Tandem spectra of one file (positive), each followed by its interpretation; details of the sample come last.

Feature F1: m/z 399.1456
{298.0970   157 "C11H16N5O3S+"; 293.0136   214; 292.0170   266; 291.0150   389; 275.0009   54; 274.0078   111; 273.0067   121; 250.1175   48; 250.0934   999 "C10H12N5O3+"; 221.0191   60 "C9H5N2O5+"; 203.9322   51; 201.9333   232; 192.0129   34; 180.9046   62; 148.0036   207; 136.0619   906 "C5H6N5+"; 110.0712   68 "C5H8N3+"; 104.1069   59 "C5H14NO+"; 102.0551   468 "C4H8NO2+"; 97.0285   707 "C5H5O2+"; 70.0655   43 "C4H8N+"; 56.0500   45 "C3H6N+"}
Call: Ion formula C15H23N6O5S+; adduct and structure open. Likely class: 5'-deoxyribonucleosides. Confidence 1.00. Elutes at 14 s.

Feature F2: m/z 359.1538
{359.1541   999 "C12H24N4NaO7+ precursor"; 301.0819   43; 300.0800   707 "C9H15N3NaO7+ (loss of C3H9N)"; 279.9569   150; 264.9697   23; 262.1298   40; 261.9448   25; 261.1270   387; 199.9897   129; 185.0981   44; 184.0983   28; 184.0739   37; 181.9797   106; 174.0552   360 "C10H8NO2+"; 159.0590   27; 146.0606   155 "C9H8NO+"; 132.0476   39; 129.1021   24; 127.0326   547; 88.0216   38; 70.0655   74 "C4H8N+"; 60.0811   85 "C3H10N+"}
Call: C12H24N4NaO7+; most likely C12H24N4O7 as [M+Na]+. No structure assigned. This ion alone may not settle the call. Confidence 0.93. Elutes at 20 s.

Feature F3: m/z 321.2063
{321.2057   366 "C19H29O4+ precursor"; 290.1845   67; 289.1798   999 "C18H25O3+ (loss of CH4O)"; 261.1853   157 "C17H25O2+ (loss of C2H4O2)"; 179.1069   63 "C11H15O2+"; 165.0911   51 "C10H13O2+"; 161.0966   147 "C11H13O+"; 159.0805   72 "C11H11O+"; 151.0752   63 "C9H11O2+"; 135.0809   142 "C9H11O+"; 133.1014   66 "C10H13+"; 119.0859   56 "C9H11+"; 111.0441   142 "C6H7O2+"; 109.0649   199 "C7H9O+"; 107.0855   52 "C8H11+"; 95.0856   70 "C7H11+"; 93.0702   77 "C7H9+"; 83.0494   72 "C5H7O+"; 81.0701   286 "C6H9+"; 79.0545   156 "C6H7+"; 67.0547   72 "C5H7+"; 57.0340   154 "C3H5O+"}
Call: Ion formula C19H29O4+; adduct and structure open. Confidence 1.00. Elutes at 338 s.
Chance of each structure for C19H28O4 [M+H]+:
- CCC(=O)C=CC1=C(CCCCCCCC(=O)OC)C(=O)CC1, p=0.11
- CCC1=C(C=CC(=O)CCCCCCCC(=O)OC)CCC1=O, p=0.08
- none of these, p=0.81

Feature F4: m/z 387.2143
{387.2143   999 "C21H32NaO5+ precursor"; 259.1308   651 "C14H20NaO3+"; 164.1080   47; 85.0284   184 "C4H5O2+"; 75.9504   37; 53.9713   35}
Call: Ion formula C21H32NaO5+; adduct and structure open. Confidence 0.90. Elutes at 365 s.

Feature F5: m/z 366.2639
{366.2646   999 "C21H36NO4+ precursor"; 324.2517   261; 307.2256   430; 306.2440   442 "C19H32NO2+ (loss of C2H4O2)"; 301.0523   71; 292.2259   238; 275.2001   228 "C18H27O2+ (loss of C3H9NO2)"; 274.2157   64 "C18H28NO+ (loss of C3H8O3)"; 182.1546   97 "C11H20NO+"; 165.1277   81 "C11H17O+"; 154.1230   119 "C9H16NO+"; 151.1126   71 "C10H15O+"; 140.1436   348 "C9H18N+"; 138.0550   255 "C7H8NO2+"; 125.0966   100 "C8H13O+"; 97.1014   92 "C7H13+"; 95.0853   74 "C7H11+"; 83.0856   121 "C6H11+"; 81.0701   83 "C6H9+"; 71.0858   121 "C5H11+"; 69.0705   95 "C5H9+"; 67.0546   109 "C5H7+"}
Call: Ion formula C21H36NO4+; adduct and structure open. Confidence 0.99. Elutes at 409 s.

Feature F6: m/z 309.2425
{277.2163   999 "C18H29O2+ (loss of CH4O)"; 179.1431   371 "C12H19O+"; 161.1331   230 "C12H17+"; 151.1123   478 "C10H15O+"; 135.1169   234 "C10H15+"; 133.1014   262 "C10H13+"; 125.0968   251 "C8H13O+"; 121.1014   319 "C9H13+"; 119.0858   199 "C9H11+"; 109.1013   285 "C8H13+"; 107.0858   547 "C8H11+"; 99.0806   399 "C6H11O+"; 95.0858   365 "C7H11+"; 95.0494   326 "C6H7O+"; 93.0700   551 "C7H9+"; 91.0544   178 "C7H7+"; 81.0701   507 "C6H9+"; 81.0337   231 "C5H5O+"; 79.0546   316 "C6H7+"; 71.0859   364 "C5H11+"; 69.0703   294 "C5H9+"; 67.0547   349 "C5H7+"}
Call: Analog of FA 18:3;O; mass difference +14.0157, +CH2. That gives C19H32O3 ([M+H]+). Reads as one more CH2 (methylated form or homolog). The formula is firmer than the structure. Elutes at 480 s.

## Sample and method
Organism: Mus musculus
Mass spectrometer: Q Exactive
Sample metadata: method: reverse phase C18, positive ESI, Q Exactive; extract: methanol-water (1:1); material: colon
Dataset: ABX 3D Mouse Plates 1-16
